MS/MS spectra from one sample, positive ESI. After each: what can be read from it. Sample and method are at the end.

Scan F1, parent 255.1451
    mz[55.0547]=3.99 [C4H7+]
    mz[70.0654]=40.48 [C4H8N+]
    mz[87.0441]=5.09 [C4H7O2+]
    mz[98.0601]=19.27 [C5H8NO+]
    mz[101.0599]=5.05 [C5H9O2+]
    mz[110.0602]=14.03 [C6H8NO+]
    mz[112.0870]=10.35 [C5H10N3+]
    mz[113.0710]=6.93 [C5H9N2O+]
    mz[114.1279]=4.27 [C7H16N+]
    mz[124.0759]=8.24 [C7H10NO+]
    mz[126.0552]=7.62 [C6H8NO2+]
    mz[127.0393]=3.95 [C6H7O3+]
    mz[137.0712]=3.96 [C7H9N2O+]
    mz[138.0552]=7.52 [C7H8NO2+]
    mz[149.1075]=6.49 [C9H13N2+]
    mz[150.0915]=13.67 [C9H12NO+]
    mz[152.1071]=18.92 [C9H14NO+]
    mz[155.0812]=7.13 [C7H11N2O2+]
    mz[184.0607]=11.54
    mz[193.0976]=38.79 [C10H13N2O2+ (CH6N2O lost)]
    mz[194.1011]=3.94
    mz[195.1132]=33.89 [C10H15N2O2+ (CH4N2O lost)]
    mz[196.0972]=50.49 [C10H14NO3+ (CH5N3 lost)]
    mz[197.1006]=6.33
    mz[209.1650]=11.29
    mz[210.0764]=4.48
    mz[210.1125]=4.38
    mz[221.0921]=6.09
    mz[237.1231]=4.48
    mz[237.1344]=8.34 [C11H17N4O2+ (H2O lost)]
    mz[238.0714]=7.48
    mz[238.1076]=6.76
    mz[238.1187]=16.94 [C11H16N3O3+ (NH3 lost)]
    mz[239.1029]=10.68
    mz[239.1389]=4.10
    mz[255.1452]=100.00 [C11H19N4O3+ precursor]
Interpretation: Ion formula C11H19N4O3+; adduct and structure open. Eluted at 0.5 min.

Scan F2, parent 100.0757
    mz[55.0183]=50.49 [C3H3O+ (C2H7N lost)]
    mz[55.0547]=11.24 [C4H7+ (CH3NO lost)]
    mz[56.0217]=1.87
    mz[56.0500]=4.15 [C3H6N+ (C2H4O lost)]
    mz[56.9653]=7.98
    mz[57.0340]=1.05
    mz[57.0703]=0.89
    mz[57.9352]=0.67
    mz[58.0292]=5.44 [C2H4NO+ (C3H6 lost)]
    mz[58.0656]=0.74
    mz[59.0496]=2.42 [C3H7O+ (C2H3N lost)]
    mz[59.0608]=3.61
    mz[60.0448]=3.88 [C2H6NO+ (C3H4 lost)]
    mz[69.0338]=0.51
    mz[70.0129]=1.14
    mz[70.0654]=0.61
    mz[71.0494]=1.88
    mz[72.0447]=5.80 [C3H6NO+ (C2H4 lost)]
    mz[72.0811]=9.27 [C4H10N+ (CO lost)]
    mz[72.9375]=0.52
    mz[73.0287]=0.66
    mz[78.9971]=0.53
    mz[79.0180]=5.63
    mz[81.0701]=2.29
    mz[82.0653]=1.81
    mz[83.0492]=2.57 [C5H7O+ (NH3 lost)]
    mz[83.0856]=0.59
    mz[87.0041]=1.10
    mz[88.0043]=8.63
    mz[88.0232]=2.65
    mz[89.0020]=5.96
    mz[90.0008]=0.61
    mz[97.0071]=0.80
    mz[97.0100]=2.89
    mz[98.0072]=1.67
    mz[100.0757]=100.00 [C5H10NO+ precursor]
Interpretation: Ion formula C5H10NO+; adduct and structure open. Eluted at 0.6 min.
Possible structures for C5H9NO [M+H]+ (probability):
N,N-dimethylprop-2-enamide, C=CC(=O)N(C)C: 0.12
none of these: 0.88

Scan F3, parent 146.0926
    mz[55.0547]=2.45
    mz[56.0499]=1.61
    mz[57.0339]=1.11
    mz[60.0560]=15.37
    mz[60.0812]=5.18 [C3H10N+ (C2H2N2O2 lost)]
    mz[69.0337]=4.50 [C4H5O+ (CH7N3O lost)]
    mz[70.0654]=3.06
    mz[71.0494]=1.15
    mz[72.0810]=4.42 [C4H10N+ (CH2N2O2 lost)]
    mz[83.0492]=1.35
    mz[84.0444]=72.56 [C4H6NO+ (CH6N2O lost)]
    mz[84.0808]=17.63
    mz[85.0284]=9.22 [C4H5O2+ (CH7N3 lost)]
    mz[86.0318]=1.36
    mz[86.0601]=37.06 [C4H8NO+ (CH4N2O lost)]
    mz[87.0441]=80.22 [C4H7O2+ (CH5N3 lost)]
    mz[88.0393]=2.58
    mz[88.0474]=4.12
    mz[97.0284]=1.58
    mz[99.0441]=2.39
    mz[100.0757]=1.12
    mz[100.1121]=1.02
    mz[101.0597]=7.82
    mz[102.0550]=23.24 [C4H8NO2+ (CH4N2 lost)]
    mz[104.0706]=18.04 [C4H10NO2+ (CH2N2 lost)]
    mz[105.0740]=0.99
    mz[111.0554]=6.07 [C5H7N2O+ (H2O + NH3 lost)]
    mz[112.1121]=1.17
    mz[128.0820]=13.62 [C5H10N3O+ (H2O lost)]
    mz[128.1071]=3.58
    mz[129.0660]=3.27 [C5H9N2O2+ (NH3 lost)]
    mz[129.0853]=0.87
    mz[130.0501]=25.78
    mz[130.0865]=6.29
    mz[130.0976]=2.71
    mz[146.0925]=100.00 [C5H12N3O2+ precursor]
Interpretation: Ion formula C5H12N3O2+; adduct and structure open. Eluted at 0.3 min.

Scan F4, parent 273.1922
    mz[60.0560]=21.94
    mz[70.0654]=20.53 [C4H8N+]
    mz[72.0810]=7.39 [C4H10N+]
    mz[84.0445]=3.70 [C4H6NO+]
    mz[84.0809]=4.59 [C5H10N+]
    mz[97.0762]=2.36 [C5H9N2+]
    mz[112.0759]=4.66 [C6H10NO+]
    mz[112.0870]=6.16 [C5H10N3+]
    mz[114.1027]=14.03 [C5H12N3+]
    mz[116.0707]=8.23 [C5H10NO2+]
    mz[125.0473]=4.43 [C6H7NO2+•]
    mz[130.0502]=2.97 [C5H8NO3+]
    mz[130.0865]=5.19 [C6H12NO2+]
    mz[130.0977]=14.04 [C5H12N3O+]
    mz[139.0392]=3.31 [C7H7O3+]
    mz[140.0709]=8.34 [C7H10NO2+]
    mz[158.0925]=9.63 [C6H12N3O2+]
    mz[163.0390]=7.61
    mz[168.1384]=43.33 [C10H18NO+]
    mz[169.1419]=3.44
    mz[170.1540]=18.13 [C10H20NO+]
    mz[181.0495]=6.65
    mz[193.0502]=4.85
    mz[211.0604]=3.63
    mz[214.1438]=11.77 [C11H20NO3+ (CH5N3 lost)]
    mz[228.0865]=4.26
    mz[229.0707]=6.16
    mz[229.2021]=2.85 [C11H25N4O+ (CO2 lost)]
    mz[238.1546]=4.79 [C12H20N3O2+ (H2O + NH3 lost)]
    mz[239.1393]=2.83
    mz[255.1809]=2.33 [C12H23N4O2+ (H2O lost)]
    mz[256.0817]=7.77
    mz[256.1176]=3.22
    mz[256.1295]=4.18
    mz[256.1656]=10.67 [C12H22N3O3+ (NH3 lost)]
    mz[273.1920]=100.00 [C12H25N4O3+ precursor]
Interpretation: Ion C12H25N4O3+, likely [M+H]+ of C12H24N4O3; structure open. Class: Carboxylic acids and derivatives. Eluted at 0.5 min.

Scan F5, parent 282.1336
    mz[55.0547]=1.98
    mz[56.0500]=1.72
    mz[100.0757]=12.56 [C5H10NO+]
    mz[101.0598]=33.69 [C5H9O2+]
    mz[102.0632]=1.41
    mz[118.0864]=100.00 [C5H12NO2+]
    mz[119.0898]=6.70
    mz[123.0443]=2.10
    mz[137.0602]=1.11
    mz[165.0547]=74.12 [C9H9O3+]
    mz[166.0581]=8.02
    mz[282.1335]=28.44 [C14H20NO5+ precursor]
Interpretation: Ion formula probably C14H20NO5+. Eluted at 1.2 min.

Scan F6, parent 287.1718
    mz[60.0560]=7.17
    mz[70.0654]=30.10 [C4H8N+]
    mz[72.0810]=10.88 [C4H10N+]
    mz[84.0809]=4.01 [C5H10N+]
    mz[85.0286]=4.34 [C4H5O2+]
    mz[86.0965]=6.70 [C5H12N+]
    mz[100.0758]=5.32 [C5H10NO+]
    mz[101.0597]=3.83 [C5H9O2+]
    mz[108.0445]=5.13 [C6H6NO+]
    mz[112.0758]=6.21 [C6H10NO+]
    mz[112.0870]=15.09 [C5H10N3+]
    mz[113.0598]=53.71 [C6H9O2+]
    mz[114.0634]=4.28
    mz[115.0867]=6.95 [C5H11N2O+]
    mz[116.0708]=18.82 [C5H10NO2+]
    mz[124.0761]=3.99 [C7H10NO+]
    mz[125.0059]=4.58
    mz[127.0392]=76.07 [C6H7O3+]
    mz[130.0865]=3.46 [C6H12NO2+]
    mz[147.0587]=7.93
    mz[153.1022]=3.65 [C8H13N2O+]
    mz[158.0924]=26.59 [C6H12N3O2+]
    mz[163.1229]=6.91 [C10H15N2+]
    mz[166.1230]=5.45 [C10H16NO+]
    mz[171.1495]=3.91 [C9H19N2O+]
    mz[175.1191]=36.94 [C6H15N4O2+]
    mz[185.1654]=3.45 [C10H21N2O+]
    mz[196.1090]=4.67 [C9H14N3O2+ (C3H9NO2 lost)]
    mz[208.1450]=4.42 [C11H18N3O+ (CH5NO3 lost)]
    mz[209.1289]=8.94 [C11H17N2O2+ (CH6N2O2 lost)]
    mz[225.1710]=5.70 [C11H21N4O+ (CH2O3 lost)]
    mz[228.1236]=3.37 [C11H18NO4+ (CH5N3 lost)]
    mz[252.1341]=10.83 [C12H18N3O3+ (H2O + NH3 lost)]
    mz[269.1611]=9.37 [C12H21N4O3+ (H2O lost)]
    mz[270.1449]=7.41 [C12H20N3O4+ (NH3 lost)]
    mz[287.1717]=100.00 [C12H23N4O4+ precursor]
Interpretation: Ion C12H23N4O4+, likely [M+H]+ of C12H22N4O4; structure open. Class: Carboxylic acids and derivatives. Eluted at 0.5 min.
Possible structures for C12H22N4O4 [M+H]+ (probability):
CC(=O)CCCC(=O)NC(CCCNC(=N)N)C(=O)O (in silico): 0.12
CCC(=O)CCC(=O)NC(CCCNC(=N)N)C(=O)O (in silico): 0.03
none of these: 0.85

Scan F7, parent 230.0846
    mz[84.0809]=1.69
    mz[111.0442]=10.05 [C6H7O2+]
    mz[125.0058]=23.63 [C6H5OS+]
    mz[126.0091]=1.70
    mz[129.1025]=1.51
    mz[139.0215]=9.38 [C7H7OS+ (C3H9NO2 lost)]
    mz[185.0270]=100.00 [C8H9O3S+ (C2H7N lost)]
    mz[185.0924]=1.92
    mz[186.0306]=10.01
    mz[187.0229]=1.79
    mz[230.0843]=2.47 [C10H16NO3S+ precursor]
Interpretation: Ion formula probably C10H16NO3S+. Eluted at 0.6 min.

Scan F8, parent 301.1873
    mz[67.0547]=9.81 [C5H7+]
    mz[69.0339]=9.36 [C4H5O+]
    mz[69.0702]=6.28 [C5H9+]
    mz[70.0655]=32.35 [C4H8N+]
    mz[85.0286]=33.13 [C4H5O2+]
    mz[89.0597]=9.45 [C4H9O2+]
    mz[91.8882]=8.28
    mz[95.0492]=27.44 [C6H7O+]
    mz[97.0285]=25.00 [C5H5O2+]
    mz[109.0286]=8.53 [C6H5O2+]
    mz[109.0648]=8.09 [C7H9O+]
    mz[112.0760]=14.58 [C6H10NO+]
    mz[112.0868]=12.85 [C5H10N3+]
    mz[115.0868]=10.01 [C5H11N2O+]
    mz[116.0707]=21.64 [C5H10NO2+]
    mz[119.0274]=7.04
    mz[127.0755]=49.78 [C7H11O2+]
    mz[137.0600]=9.56 [C8H9O2+]
    mz[140.0709]=100.00 [C7H10NO2+]
    mz[158.0925]=17.47 [C6H12N3O2+]
    mz[175.1191]=43.09 [C6H15N4O2+]
    mz[182.0817]=58.06 [C9H12NO3+]
    mz[206.0818]=12.78
    mz[221.7995]=7.84
    mz[223.1437]=9.69 [C12H19N2O2+ (CH6N2O2 lost)]
    mz[283.1772]=11.47 [C13H23N4O3+ (H2O lost)]
    mz[301.1871]=68.95 [C13H25N4O4+ precursor]
Interpretation: Ion C13H25N4O4+, likely [M+H]+ of C13H24N4O4; structure open. Class: Carboxylic acids and derivatives. Eluted at 1.1 min.

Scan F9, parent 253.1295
    mz[68.0498]=4.08 [C4H6N+]
    mz[70.0654]=36.35 [C4H8N+]
    mz[72.0810]=6.89 [C4H10N+]
    mz[80.0496]=5.62 [C5H6N+]
    mz[87.0441]=9.02 [C4H7O2+]
    mz[101.0597]=5.40 [C5H9O2+]
    mz[108.0444]=5.03 [C6H6NO+]
    mz[112.0869]=6.76 [C5H10N3+]
    mz[118.0864]=4.23 [C5H12NO2+]
    mz[120.0809]=11.00 [C8H10N+]
    mz[122.0965]=20.84 [C8H12N+]
    mz[137.0601]=10.07 [C8H9O2+]
    mz[138.0551]=3.97 [C7H8NO2+]
    mz[140.0709]=4.05 [C7H10NO2+]
    mz[147.0917]=7.68 [C9H11N2+]
    mz[150.0914]=9.68 [C9H12NO+]
    mz[151.0755]=6.55 [C9H11O2+]
    mz[162.0912]=22.84 [C10H12NO+ (CH5N3O2 lost)]
    mz[164.1183]=8.47 [C9H14N3+ (C2H3NO3 lost)]
    mz[165.1023]=17.90 [C9H13N2O+ (C2H4N2O2 lost)]
    mz[166.0864]=30.22 [C9H12NO2+ (C2H5N3O lost)]
    mz[167.0899]=4.11
    mz[178.0863]=8.53 [C10H12NO2+ (CH5N3O lost)]
    mz[181.0857]=5.50
    mz[181.1446]=14.27 [C9H17N4+ (C2O3 lost)]
    mz[190.0865]=14.56
    mz[190.0978]=4.04 [C10H12N3O+ (CH5NO2 lost)]
    mz[191.0819]=5.07 [C10H11N2O2+ (CH6N2O lost)]
    mz[193.0976]=8.60 [C10H13N2O2+ (CH4N2O lost)]
    mz[194.0816]=6.73 [C10H12NO3+ (CH5N3 lost)]
    mz[208.0970]=13.94
    mz[208.1081]=9.09 [C10H14N3O2+ (CH3NO lost)]
    mz[225.1346]=9.44 [C10H17N4O2+ (CO lost)]
    mz[236.0919]=5.04
    mz[236.1026]=22.68 [C11H14N3O3+ (NH3 lost)]
    mz[253.1295]=100.00 [C11H17N4O3+ precursor]
Interpretation: Ion C11H17N4O3+, likely [M+H]+ of C11H16N4O3; structure open. Class: Carboxylic acids and derivatives. Eluted at 0.7 min.

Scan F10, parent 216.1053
    mz[61.0110]=1.92
    mz[70.0654]=3.04
    mz[72.0811]=9.63 [C4H10N+]
    mz[81.0336]=3.24
    mz[83.0492]=1.51
    mz[86.0600]=1.59
    mz[89.0056]=6.61 [C3H5OS+]
    mz[95.0492]=35.38 [C6H7O+]
    mz[96.0524]=2.06
    mz[97.0649]=1.68
    mz[101.0596]=1.31
    mz[107.0491]=2.42
    mz[111.0442]=8.09 [C6H7O2+]
    mz[116.0708]=14.87 [C5H10NO2+]
    mz[117.0739]=1.76
    mz[123.0442]=1.29
    mz[124.0757]=1.25
    mz[125.0058]=82.81
    mz[126.0090]=5.11
    mz[127.0015]=2.04
    mz[127.0214]=2.74
    mz[143.0162]=2.73
    mz[152.0705]=1.39
    mz[153.0369]=2.97
    mz[154.0863]=1.45
    mz[170.0813]=3.47
    mz[171.0475]=100.00 [C8H11O2S+ (C2H7N lost)]
    mz[172.0510]=10.02
    mz[172.0968]=1.23
    mz[172.1331]=1.74
    mz[173.0435]=2.54
    mz[180.0658]=1.69
    mz[198.0766]=2.40
    mz[198.1130]=1.50
    mz[199.0606]=1.96
    mz[216.1023]=3.75
Interpretation: Ion C10H18NO2S+, likely [M+H]+ of C10H17NO2S; structure open. Eluted at 0.6 min.
Possible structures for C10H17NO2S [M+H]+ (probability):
CN(C)Cc1ccc(CSCCO)o1: 0.30
2-[[5-(ethylaminomethyl)furan-2-yl]methylsulfanyl]ethanol, CCNCc1ccc(CSCCO)o1: 0.13
none of these: 0.57

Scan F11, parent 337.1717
    mz[60.0560]=19.40
    mz[70.0654]=71.58 [C4H8N+]
    mz[71.0687]=3.21
    mz[72.0810]=6.47 [C4H10N+]
    mz[84.0808]=3.52 [C5H10N+]
    mz[97.0761]=2.64
    mz[112.0870]=23.90 [C5H10N3+]
    mz[113.0903]=1.57
    mz[114.0915]=6.67
    mz[114.1027]=20.83 [C5H12N3+]
    mz[116.0707]=7.12 [C5H10NO2+]
    mz[128.0708]=5.18 [C6H10NO2+]
    mz[130.0977]=9.42 [C5H12N3O+]
    mz[131.1294]=4.20 [C5H15N4+]
    mz[150.0915]=3.69 [C9H12NO+]
    mz[154.0863]=1.42
    mz[158.0924]=9.76 [C6H12N3O2+]
    mz[173.1399]=11.13 [C7H17N4O+]
    mz[175.1191]=24.45 [C6H15N4O2+]
    mz[176.1226]=1.61
    mz[180.1021]=2.24
    mz[198.1128]=7.06 [C10H16NO3+]
    mz[209.1397]=2.42
    mz[214.1076]=1.61
    mz[216.1230]=2.53
    mz[217.1295]=4.76 [C8H17N4O3+]
    mz[232.1180]=2.78
    mz[237.0869]=2.53
    mz[242.1022]=6.78 [C11H16NO5+ (CH9N3O2 lost)]
    mz[254.1136]=1.79
    mz[257.1607]=14.94 [C11H21N4O3+ (CH4O4 lost)]
    mz[258.1644]=1.75
    mz[260.1127]=5.90 [C11H18NO6+ (CH7N3O lost)]
    mz[301.1509]=1.61
    mz[319.1612]=8.83 [C12H23N4O6+ (H2O lost)]
    mz[337.1717]=100.00 [C12H25N4O7+ precursor]
Interpretation: Ion C12H25N4O7+, likely [M+H]+ of C12H24N4O7; structure open. Eluted at 0.2 min.
Possible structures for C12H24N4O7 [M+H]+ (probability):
N2-Fructopyranosylarginine, N=C(N)NCCCC(NCC1(O)OCC(O)C(O)C1O)C(=O)O: 0.22
NC(N)=NCCCC(NCC(=O)C(O)C(O)C(O)CO)C(=O)O: 0.09
NC(N)=NCCCC(NC1C(O)OC(CO)C(O)C1O)C(=O)O: 0.05
none of these: 0.64

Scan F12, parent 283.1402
    mz[55.0547]=2.61
    mz[70.0654]=100.00 [C4H8N+]
    mz[71.0688]=4.02
    mz[94.0652]=7.39 [C6H8N+]
    mz[95.0604]=6.95 [C5H7N2+]
    mz[101.0597]=4.86 [C5H9O2+]
    mz[108.0444]=3.61
    mz[110.0601]=6.83 [C6H8NO+]
    mz[111.0555]=3.06
    mz[112.0870]=32.81 [C5H10N3+]
    mz[113.0707]=3.45
    mz[120.0445]=5.14 [C7H6NO+]
    mz[124.0760]=6.18 [C7H10NO+]
    mz[125.0058]=4.75
    mz[132.0811]=2.81
    mz[134.0966]=23.94 [C9H12N+]
    mz[135.0556]=2.97
    mz[135.1002]=3.52
    mz[136.0621]=11.54
    mz[138.0917]=2.61
    mz[145.0432]=12.27
    mz[152.0567]=4.42
    mz[153.0409]=13.23 [C5H5N4O2+]
    mz[161.1072]=4.86 [C10H13N2+]
    mz[162.0913]=13.21 [C10H12NO+]
    mz[176.1187]=4.45 [C10H14N3+]
    mz[178.0864]=4.64 [C10H12NO2+]
    mz[204.1135]=7.31 [C11H14N3O+ (CH5NO3 lost)]
    mz[205.0973]=6.38 [C11H13N2O2+ (CH6N2O2 lost)]
    mz[206.0813]=11.11 [C11H12NO3+ (CH7N3O lost)]
    mz[221.1393]=3.39
    mz[248.1030]=14.26 [C12H14N3O3+ (H2O + NH3 lost)]
    mz[249.1067]=2.94
    mz[265.1295]=67.43 [C12H17N4O3+ (H2O lost)]
    mz[266.1329]=9.60
    mz[283.1405]=54.30 [C12H19N4O4+ precursor]
Interpretation: Ion C12H19N4O4+, likely [M+H]+ of C12H18N4O4; structure open. Class: Carboxylic acids and derivatives. Eluted at 0.4 min.
Possible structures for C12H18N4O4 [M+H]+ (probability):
N=C(N)NCCCC(C(=O)O)n1c(C=O)ccc1CO (in silico): 0.13
NC(N)=NCCCC(N=Cc1ccc(CO)o1)C(=O)O: 0.09
none of these: 0.78
